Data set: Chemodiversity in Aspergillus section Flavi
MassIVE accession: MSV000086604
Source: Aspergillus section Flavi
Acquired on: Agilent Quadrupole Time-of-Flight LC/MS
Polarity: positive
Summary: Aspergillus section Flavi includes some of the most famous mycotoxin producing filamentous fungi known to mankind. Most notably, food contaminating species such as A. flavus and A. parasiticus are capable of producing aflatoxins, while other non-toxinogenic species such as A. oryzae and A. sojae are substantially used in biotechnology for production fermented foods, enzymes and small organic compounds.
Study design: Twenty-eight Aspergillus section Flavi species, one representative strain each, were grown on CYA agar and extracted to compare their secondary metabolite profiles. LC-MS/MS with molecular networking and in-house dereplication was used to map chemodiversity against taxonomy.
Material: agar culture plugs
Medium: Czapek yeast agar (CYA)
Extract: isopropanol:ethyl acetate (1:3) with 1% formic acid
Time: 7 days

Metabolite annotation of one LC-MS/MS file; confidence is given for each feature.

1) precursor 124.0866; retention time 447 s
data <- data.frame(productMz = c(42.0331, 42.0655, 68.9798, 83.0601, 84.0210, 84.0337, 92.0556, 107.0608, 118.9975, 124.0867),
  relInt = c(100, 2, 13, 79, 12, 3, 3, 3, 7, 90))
Ion formula C6H10N3+; adduct and structure open.
Peak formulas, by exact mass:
m/z 124.0867 C6H10N3+ precursor
m/z 83.0601 C4H7N2+ loss of C2H3N
m/z 42.0331 C2H4N+ loss of C4H6N2

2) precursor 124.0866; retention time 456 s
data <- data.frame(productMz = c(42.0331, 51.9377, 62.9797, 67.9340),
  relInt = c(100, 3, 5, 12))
Likely formula C6H9N3 ([M+H]+, ion C6H10N3+).
Peak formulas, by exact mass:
m/z 42.0331 C2H4N+ loss of C4H6N2
Candidates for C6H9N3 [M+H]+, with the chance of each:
2,4,6-trimethyl-1,3,5-triazine, Cc1nc(C)nc(C)n1: 0.18
2-amino-4,6-dimethylpyrimidine, Cc1cc(C)nc(N)n1: 0.05
Cyanomethine, Cc1cc(N)nc(C)n1: 0.04
something else: 0.73

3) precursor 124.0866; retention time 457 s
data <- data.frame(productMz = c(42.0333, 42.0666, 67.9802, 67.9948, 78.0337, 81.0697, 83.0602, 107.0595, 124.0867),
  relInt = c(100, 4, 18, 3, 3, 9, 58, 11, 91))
Ion formula C6H10N3+; adduct and structure open.
Peak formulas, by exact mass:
m/z 124.0867 C6H10N3+ precursor
m/z 107.0595 C6H7N2+ loss of NH3
m/z 83.0602 C4H7N2+ loss of C2H3N
m/z 42.0333 C2H4N+ loss of C4H6N2

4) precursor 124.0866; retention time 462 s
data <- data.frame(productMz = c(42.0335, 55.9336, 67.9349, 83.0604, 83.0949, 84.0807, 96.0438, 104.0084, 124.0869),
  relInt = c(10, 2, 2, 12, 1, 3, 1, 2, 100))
Ion formula C6H10N3+; adduct and structure open. Class: Organonitrogen compounds.
Peak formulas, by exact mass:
m/z 124.0869 C6H10N3+ precursor
m/z 84.0807 C5H10N+ loss of CN2
m/z 83.0604 C4H7N2+ loss of C2H3N
m/z 42.0335 C2H4N+ loss of C4H6N2

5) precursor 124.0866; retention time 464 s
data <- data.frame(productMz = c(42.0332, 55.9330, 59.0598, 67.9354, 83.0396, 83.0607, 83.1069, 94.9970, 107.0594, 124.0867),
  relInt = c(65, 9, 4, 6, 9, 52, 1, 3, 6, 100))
Ion formula C6H10N3+; adduct and structure open.
Peak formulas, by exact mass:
m/z 124.0867 C6H10N3+ precursor
m/z 107.0594 C6H7N2+ loss of NH3
m/z 83.0607 C4H7N2+ loss of C2H3N
m/z 59.0598 C2H7N2+ loss of C4H3N
m/z 42.0332 C2H4N+ loss of C4H6N2

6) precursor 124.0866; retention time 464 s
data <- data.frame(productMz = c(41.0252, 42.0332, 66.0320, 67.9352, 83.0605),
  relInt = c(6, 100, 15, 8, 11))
Likely formula C6H9N3 ([M+H]+, ion C6H10N3+).
Peak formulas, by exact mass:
m/z 83.0605 C4H7N2+ loss of C2H3N
m/z 42.0332 C2H4N+ loss of C4H6N2
Candidates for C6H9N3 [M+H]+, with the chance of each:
2,4,6-trimethyl-1,3,5-triazine, Cc1nc(C)nc(C)n1: 0.15
Cyanomethine, Cc1cc(N)nc(C)n1: 0.09
2,5-dimethylpyrimidin-4-amine, Cc1ncc(C)c(N)n1: 0.03
something else: 0.73

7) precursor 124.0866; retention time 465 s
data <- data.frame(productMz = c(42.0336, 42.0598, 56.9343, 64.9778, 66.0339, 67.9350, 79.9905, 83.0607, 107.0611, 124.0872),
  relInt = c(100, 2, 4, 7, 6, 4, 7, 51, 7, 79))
Ion formula C6H10N3+; adduct and structure open.
Peak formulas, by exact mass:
m/z 124.0872 C6H10N3+ precursor
m/z 83.0607 C4H7N2+ loss of C2H3N
m/z 66.0339 C4H4N+ loss of C2H6N2
m/z 42.0336 C2H4N+ loss of C4H6N2

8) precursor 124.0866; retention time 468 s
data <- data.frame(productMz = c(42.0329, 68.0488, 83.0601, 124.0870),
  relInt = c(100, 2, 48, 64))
Ion formula C6H10N3+; adduct and structure open.
Peak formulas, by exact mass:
m/z 124.0870 C6H10N3+ precursor
m/z 83.0601 C4H7N2+ loss of C2H3N
m/z 42.0329 C2H4N+ loss of C4H6N2

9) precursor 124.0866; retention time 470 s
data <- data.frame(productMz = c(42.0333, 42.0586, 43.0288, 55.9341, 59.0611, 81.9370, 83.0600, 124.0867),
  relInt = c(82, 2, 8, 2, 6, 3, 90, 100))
Ion formula C6H10N3+; adduct and structure open.
Peak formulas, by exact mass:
m/z 124.0867 C6H10N3+ precursor
m/z 83.0600 C4H7N2+ loss of C2H3N
m/z 59.0611 C2H7N2+ loss of C4H3N
m/z 42.0333 C2H4N+ loss of C4H6N2

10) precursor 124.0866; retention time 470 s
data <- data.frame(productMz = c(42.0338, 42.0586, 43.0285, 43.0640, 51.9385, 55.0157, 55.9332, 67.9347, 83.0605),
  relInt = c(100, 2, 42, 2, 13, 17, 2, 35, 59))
Ion formula C6H10N3+; adduct and structure open.
Peak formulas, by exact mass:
m/z 83.0605 C4H7N2+ loss of C2H3N
m/z 42.0338 C2H4N+ loss of C4H6N2

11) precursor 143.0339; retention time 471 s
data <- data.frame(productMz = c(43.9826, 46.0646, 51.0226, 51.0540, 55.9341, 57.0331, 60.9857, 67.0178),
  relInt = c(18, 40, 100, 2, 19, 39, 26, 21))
Likely formula C6H6O4 ([M+H]+, ion C6H7O4+).
Peak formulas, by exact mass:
m/z 67.0178 C4H3O+ loss of C2H4O3
m/z 57.0331 C3H5O+ loss of C3H2O3
m/z 51.0226 C4H3+ loss of C2H4O4
Candidates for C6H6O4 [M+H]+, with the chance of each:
5-hydroxymethyl-2-furancarboxylic acid, O=C(O)c1ccc(CO)o1: 0.33
something else: 0.67

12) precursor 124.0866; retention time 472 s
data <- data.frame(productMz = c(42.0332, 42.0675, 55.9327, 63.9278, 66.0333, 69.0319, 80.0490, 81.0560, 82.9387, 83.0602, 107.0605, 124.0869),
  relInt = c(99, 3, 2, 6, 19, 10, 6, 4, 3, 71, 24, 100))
Ion formula C6H10N3+; adduct and structure open.
Peak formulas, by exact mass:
m/z 124.0869 C6H10N3+ precursor
m/z 107.0605 C6H7N2+ loss of NH3
m/z 83.0602 C4H7N2+ loss of C2H3N
m/z 80.0490 C5H6N+ loss of CH4N2
m/z 66.0333 C4H4N+ loss of C2H6N2
m/z 42.0332 C2H4N+ loss of C4H6N2

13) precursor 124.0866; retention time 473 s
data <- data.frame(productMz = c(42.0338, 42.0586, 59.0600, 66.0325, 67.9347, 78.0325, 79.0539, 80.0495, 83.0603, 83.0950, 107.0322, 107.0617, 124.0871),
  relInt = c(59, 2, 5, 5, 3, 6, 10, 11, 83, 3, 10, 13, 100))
Ion formula C6H10N3+; adduct and structure open.
Peak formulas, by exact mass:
m/z 124.0871 C6H10N3+ precursor
m/z 83.0603 C4H7N2+ loss of C2H3N
m/z 80.0495 C5H6N+ loss of CH4N2
m/z 59.0600 C2H7N2+ loss of C4H3N
m/z 42.0338 C2H4N+ loss of C4H6N2

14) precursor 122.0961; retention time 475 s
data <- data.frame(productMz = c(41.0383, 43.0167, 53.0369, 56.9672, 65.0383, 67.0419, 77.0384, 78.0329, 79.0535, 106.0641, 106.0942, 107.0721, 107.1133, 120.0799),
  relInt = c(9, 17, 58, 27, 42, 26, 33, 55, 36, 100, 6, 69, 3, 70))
Ion formula C8H12N+; adduct and structure open. Class: Pyridines and derivatives.
Peak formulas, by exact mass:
m/z 107.0721 C7H9N+•
m/z 106.0641 C7H8N+ loss of CH4
m/z 79.0535 C6H7+ loss of C2H5N
m/z 78.0329 C5H4N+ loss of C3H8
m/z 77.0384 C6H5+ loss of C2H7N
m/z 65.0383 C5H5+ loss of C3H7N
m/z 41.0383 C3H5+ loss of C5H7N

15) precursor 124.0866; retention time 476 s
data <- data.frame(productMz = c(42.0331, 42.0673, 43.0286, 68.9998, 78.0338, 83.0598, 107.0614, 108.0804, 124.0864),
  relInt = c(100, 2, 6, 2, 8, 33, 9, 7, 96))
Ion formula C6H10N3+; adduct and structure open.
Peak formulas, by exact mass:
m/z 124.0864 C6H10N3+ precursor
m/z 83.0598 C4H7N2+ loss of C2H3N
m/z 78.0338 C5H4N+ loss of CH6N2
m/z 42.0331 C2H4N+ loss of C4H6N2

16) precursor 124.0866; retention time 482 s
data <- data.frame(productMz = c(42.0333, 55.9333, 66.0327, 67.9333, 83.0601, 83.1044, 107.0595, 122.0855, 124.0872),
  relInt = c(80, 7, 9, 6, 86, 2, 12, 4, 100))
Ion formula C6H10N3+; adduct and structure open.
Peak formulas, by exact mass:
m/z 107.0595 C6H7N2+ loss of NH3
m/z 83.0601 C4H7N2+ loss of C2H3N
m/z 42.0333 C2H4N+ loss of C4H6N2

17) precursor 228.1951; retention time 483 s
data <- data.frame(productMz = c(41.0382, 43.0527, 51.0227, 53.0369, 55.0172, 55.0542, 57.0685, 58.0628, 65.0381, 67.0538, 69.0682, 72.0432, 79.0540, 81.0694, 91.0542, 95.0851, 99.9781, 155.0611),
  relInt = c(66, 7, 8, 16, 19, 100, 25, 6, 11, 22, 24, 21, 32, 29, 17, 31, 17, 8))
Likely formula C13H25NO2 ([M+H]+, ion C13H26NO2+).
Peak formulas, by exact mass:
m/z 95.0851 C7H11+ loss of C6H15NO2
m/z 91.0542 C7H7+ loss of C6H19NO2
m/z 81.0694 C6H9+ loss of C7H17NO2
m/z 79.0540 C6H7+ loss of C7H19NO2
m/z 72.0432 C3H6NO+ loss of C10H20O
m/z 67.0538 C5H7+ loss of C8H19NO2
m/z 65.0381 C5H5+ loss of C8H21NO2
m/z 55.0542 C4H7+ loss of C9H19NO2
m/z 55.0172 C3H3O+ loss of C10H23NO
m/z 51.0227 C4H3+ loss of C9H23NO2
m/z 41.0382 C3H5+ loss of C10H21NO2
Candidates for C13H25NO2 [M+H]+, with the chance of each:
13-oxotridecanamide, NC(=O)CCCCCCCCCCCC=O: 0.12
12-oxotridecanamide, CC(=O)CCCCCCCCCCC(N)=O: 0.06
something else: 0.82

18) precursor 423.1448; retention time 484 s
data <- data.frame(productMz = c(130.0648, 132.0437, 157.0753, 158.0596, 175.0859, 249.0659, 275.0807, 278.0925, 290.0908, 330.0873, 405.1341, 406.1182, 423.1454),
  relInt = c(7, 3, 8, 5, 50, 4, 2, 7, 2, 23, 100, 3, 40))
Likely formula C25H18N4O3 ([M+H]+, ion C25H19N4O3+).
Peak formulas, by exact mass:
m/z 423.1454 C25H19N4O3+ precursor
m/z 405.1341 C25H17N4O2+ loss of H2O
m/z 330.0873 C19H12N3O3+ loss of C6H7N
m/z 278.0925 C16H12N3O2+ loss of C9H7NO
m/z 249.0659 C15H9N2O2+ loss of C10H10N2O
m/z 175.0859 C10H11N2O+
m/z 158.0596 C10H8NO+
m/z 157.0753 C10H9N2+
m/z 130.0648 C9H8N+
Candidates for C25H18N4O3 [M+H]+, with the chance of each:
Asperlicin E, O=C1c2ccccc2-n2c(nc3ccccc3c2=O)C2CC3(O)c4ccccc4NC3N12: 0.44
O=C1NC(CC23OC2Nc2ccccc23)c2nc3ccccc3c(=O)n2-c2ccccc21: 0.12
something else: 0.44

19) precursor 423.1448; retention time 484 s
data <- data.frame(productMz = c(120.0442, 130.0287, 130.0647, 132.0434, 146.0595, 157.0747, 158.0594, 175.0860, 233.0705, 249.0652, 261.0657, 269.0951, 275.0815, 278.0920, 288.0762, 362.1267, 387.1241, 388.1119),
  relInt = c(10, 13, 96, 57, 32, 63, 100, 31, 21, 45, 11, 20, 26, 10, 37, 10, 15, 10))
Likely formula C25H18N4O3 ([M+H]+, ion C25H19N4O3+).
Peak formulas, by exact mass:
m/z 387.1241 C25H15N4O+ loss of 2 H2O
m/z 362.1267 C24H16N3O+ loss of CH3NO2
m/z 288.0762 C17H10N3O2+ loss of C8H9NO
m/z 278.0920 C16H12N3O2+ loss of C9H7NO
m/z 275.0815 C17H11N2O2+ loss of C8H8N2O
m/z 269.0951 C20H13O+ loss of C5H6N4O2
m/z 261.0657 C16H9N2O2+ loss of C9H10N2O
m/z 249.0652 C15H9N2O2+ loss of C10H10N2O
m/z 233.0705 C15H9N2O+ loss of C10H10N2O2
m/z 175.0860 C10H11N2O+
m/z 158.0594 C10H8NO+
m/z 157.0747 C10H9N2+
m/z 146.0595 C9H8NO+
m/z 132.0434 C8H6NO+
m/z 130.0647 C9H8N+
m/z 120.0442 C7H6NO+
Candidates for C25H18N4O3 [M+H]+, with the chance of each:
Asperlicin E, O=C1c2ccccc2-n2c(nc3ccccc3c2=O)C2CC3(O)c4ccccc4NC3N12: 0.39
O=C1NC(CC23OC2Nc2ccccc23)c2nc3ccccc3c(=O)n2-c2ccccc21: 0.19
something else: 0.42

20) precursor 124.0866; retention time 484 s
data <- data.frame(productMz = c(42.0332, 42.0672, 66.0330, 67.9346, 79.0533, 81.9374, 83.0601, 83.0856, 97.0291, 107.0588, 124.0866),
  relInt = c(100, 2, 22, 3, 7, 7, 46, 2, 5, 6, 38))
Ion formula C6H10N3+; adduct and structure open.
Peak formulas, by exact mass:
m/z 124.0866 C6H10N3+ precursor
m/z 83.0601 C4H7N2+ loss of C2H3N
m/z 66.0330 C4H4N+ loss of C2H6N2
m/z 42.0332 C2H4N+ loss of C4H6N2

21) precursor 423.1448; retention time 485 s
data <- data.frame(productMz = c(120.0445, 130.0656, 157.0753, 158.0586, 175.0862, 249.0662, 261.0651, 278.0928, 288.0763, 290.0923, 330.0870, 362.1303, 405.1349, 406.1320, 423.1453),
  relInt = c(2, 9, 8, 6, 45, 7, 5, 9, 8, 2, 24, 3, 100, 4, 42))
Likely formula C25H18N4O3 ([M+H]+, ion C25H19N4O3+).
Peak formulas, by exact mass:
m/z 423.1453 C25H19N4O3+ precursor
m/z 405.1349 C25H17N4O2+ loss of H2O
m/z 330.0870 C19H12N3O3+ loss of C6H7N
m/z 288.0763 C17H10N3O2+ loss of C8H9NO
m/z 261.0651 C16H9N2O2+ loss of C9H10N2O
m/z 249.0662 C15H9N2O2+ loss of C10H10N2O
m/z 175.0862 C10H11N2O+
m/z 157.0753 C10H9N2+
m/z 130.0656 C9H8N+
Candidates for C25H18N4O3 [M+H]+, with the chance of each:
Asperlicin E, O=C1c2ccccc2-n2c(nc3ccccc3c2=O)C2CC3(O)c4ccccc4NC3N12: 0.44
O=C1NC(CC23OC2Nc2ccccc23)c2nc3ccccc3c(=O)n2-c2ccccc21: 0.12
something else: 0.44

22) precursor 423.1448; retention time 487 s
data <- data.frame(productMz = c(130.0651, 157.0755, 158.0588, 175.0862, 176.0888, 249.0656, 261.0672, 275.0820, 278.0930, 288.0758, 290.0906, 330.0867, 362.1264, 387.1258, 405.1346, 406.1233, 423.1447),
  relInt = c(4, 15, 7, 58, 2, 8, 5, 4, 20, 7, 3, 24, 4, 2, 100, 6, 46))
Likely formula C25H18N4O3 ([M+H]+, ion C25H19N4O3+).
Peak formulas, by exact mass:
m/z 423.1447 C25H19N4O3+ precursor
m/z 405.1346 C25H17N4O2+ loss of H2O
m/z 362.1264 C24H16N3O+ loss of CH3NO2
m/z 330.0867 C19H12N3O3+ loss of C6H7N
m/z 288.0758 C17H10N3O2+ loss of C8H9NO
m/z 249.0656 C15H9N2O2+ loss of C10H10N2O
m/z 175.0862 C10H11N2O+
m/z 158.0588 C10H8NO+
m/z 157.0755 C10H9N2+
Candidates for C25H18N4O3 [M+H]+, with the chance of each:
Asperlicin E, O=C1c2ccccc2-n2c(nc3ccccc3c2=O)C2CC3(O)c4ccccc4NC3N12: 0.44
O=C1NC(CC23OC2Nc2ccccc23)c2nc3ccccc3c(=O)n2-c2ccccc21: 0.12
something else: 0.44

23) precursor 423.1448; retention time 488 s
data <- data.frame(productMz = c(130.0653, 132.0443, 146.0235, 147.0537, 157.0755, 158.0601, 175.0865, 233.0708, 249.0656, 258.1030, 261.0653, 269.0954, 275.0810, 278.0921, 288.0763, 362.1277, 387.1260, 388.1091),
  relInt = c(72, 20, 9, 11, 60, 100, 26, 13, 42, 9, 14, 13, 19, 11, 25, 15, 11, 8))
Likely formula C25H18N4O3 ([M+H]+, ion C25H19N4O3+).
Peak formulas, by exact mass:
m/z 362.1277 C24H16N3O+ loss of CH3NO2
m/z 288.0763 C17H10N3O2+ loss of C8H9NO
m/z 278.0921 C16H12N3O2+ loss of C9H7NO
m/z 275.0810 C17H11N2O2+ loss of C8H8N2O
m/z 269.0954 C20H13O+ loss of C5H6N4O2
m/z 261.0653 C16H9N2O2+ loss of C9H10N2O
m/z 249.0656 C15H9N2O2+ loss of C10H10N2O
m/z 233.0708 C15H9N2O+ loss of C10H10N2O2
m/z 175.0865 C10H11N2O+
m/z 158.0601 C10H8NO+
m/z 157.0755 C10H9N2+
m/z 132.0443 C8H6NO+
m/z 130.0653 C9H8N+
Candidates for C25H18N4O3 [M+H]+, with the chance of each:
Asperlicin E, O=C1c2ccccc2-n2c(nc3ccccc3c2=O)C2CC3(O)c4ccccc4NC3N12: 0.39
O=C1NC(CC23OC2Nc2ccccc23)c2nc3ccccc3c(=O)n2-c2ccccc21: 0.19
something else: 0.42

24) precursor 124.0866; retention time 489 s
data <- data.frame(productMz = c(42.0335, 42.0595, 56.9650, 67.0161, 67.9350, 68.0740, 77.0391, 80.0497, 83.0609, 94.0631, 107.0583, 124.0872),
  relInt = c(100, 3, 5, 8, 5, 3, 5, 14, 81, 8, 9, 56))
Ion formula C6H10N3+; adduct and structure open.
Peak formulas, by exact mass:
m/z 124.0872 C6H10N3+ precursor
m/z 83.0609 C4H7N2+ loss of C2H3N
m/z 80.0497 C5H6N+ loss of CH4N2
m/z 42.0335 C2H4N+ loss of C4H6N2

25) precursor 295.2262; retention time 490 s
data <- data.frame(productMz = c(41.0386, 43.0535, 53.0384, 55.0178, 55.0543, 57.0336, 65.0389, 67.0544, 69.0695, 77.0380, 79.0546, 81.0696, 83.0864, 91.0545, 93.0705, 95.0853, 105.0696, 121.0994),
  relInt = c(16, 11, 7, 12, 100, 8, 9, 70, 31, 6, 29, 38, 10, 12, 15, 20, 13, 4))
Likely formula C18H30O3 ([M+H]+, ion C18H31O3+).
Peak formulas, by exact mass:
m/z 105.0696 C8H9+ loss of C10H22O3
m/z 95.0853 C7H11+
m/z 93.0705 C7H9+
m/z 91.0545 C7H7+
m/z 81.0696 C6H9+
m/z 79.0546 C6H7+
m/z 77.0380 C6H5+
m/z 69.0695 C5H9+
m/z 67.0544 C5H7+
m/z 65.0389 C5H5+
m/z 57.0336 C3H5O+
m/z 55.0543 C4H7+
m/z 55.0178 C3H3O+
m/z 53.0384 C4H5+
m/z 43.0535 C3H7+
m/z 41.0386 C3H5+

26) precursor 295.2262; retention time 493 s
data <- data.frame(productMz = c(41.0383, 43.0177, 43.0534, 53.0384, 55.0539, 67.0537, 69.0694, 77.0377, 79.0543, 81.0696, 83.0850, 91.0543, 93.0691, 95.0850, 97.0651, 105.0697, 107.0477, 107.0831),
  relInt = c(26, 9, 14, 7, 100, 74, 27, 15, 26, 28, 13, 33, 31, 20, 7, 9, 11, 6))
Ion formula C18H31O3+; adduct and structure open.
Peak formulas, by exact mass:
m/z 105.0697 C8H9+ loss of C10H22O3
m/z 97.0651 C6H9O+ loss of C12H22O2
m/z 95.0850 C7H11+
m/z 93.0691 C7H9+
m/z 91.0543 C7H7+
m/z 83.0850 C6H11+
m/z 81.0696 C6H9+
m/z 79.0543 C6H7+
m/z 77.0377 C6H5+
m/z 69.0694 C5H9+
m/z 67.0537 C5H7+
m/z 55.0539 C4H7+
m/z 53.0384 C4H5+
m/z 43.0534 C3H7+
m/z 43.0177 C2H3O+
m/z 41.0383 C3H5+

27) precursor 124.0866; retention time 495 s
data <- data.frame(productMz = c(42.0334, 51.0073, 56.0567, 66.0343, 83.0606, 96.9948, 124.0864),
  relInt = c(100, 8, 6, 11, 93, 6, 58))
Ion formula C6H10N3+; adduct and structure open.
Peak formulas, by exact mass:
m/z 124.0864 C6H10N3+ precursor
m/z 83.0606 C4H7N2+ loss of C2H3N
m/z 66.0343 C4H4N+ loss of C2H6N2
m/z 42.0334 C2H4N+ loss of C4H6N2

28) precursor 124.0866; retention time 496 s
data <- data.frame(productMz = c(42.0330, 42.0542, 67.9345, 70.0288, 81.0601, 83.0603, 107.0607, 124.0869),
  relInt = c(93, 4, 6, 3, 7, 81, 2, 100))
Ion formula C6H10N3+; adduct and structure open.
Peak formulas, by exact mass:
m/z 124.0869 C6H10N3+ precursor
m/z 83.0603 C4H7N2+ loss of C2H3N
m/z 42.0330 C2H4N+ loss of C4H6N2

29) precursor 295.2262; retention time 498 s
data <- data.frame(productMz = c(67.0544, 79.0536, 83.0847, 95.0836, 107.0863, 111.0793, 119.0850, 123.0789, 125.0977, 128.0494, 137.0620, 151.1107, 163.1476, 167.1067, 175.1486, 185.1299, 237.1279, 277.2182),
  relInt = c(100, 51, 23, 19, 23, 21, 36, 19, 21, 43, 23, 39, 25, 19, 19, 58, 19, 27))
Ion formula C18H31O3+; adduct and structure open.
Peak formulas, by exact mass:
m/z 175.1486 C13H19+ loss of C5H12O3
m/z 167.1067 C10H15O2+ loss of C8H16O
m/z 163.1476 C12H19+ loss of C6H12O3
m/z 151.1107 C10H15O+ loss of C8H16O2
m/z 119.0850 C9H11+ loss of C9H20O3
m/z 111.0793 C7H11O+ loss of C11H20O2
m/z 83.0847 C6H11+
m/z 79.0536 C6H7+
m/z 67.0544 C5H7+
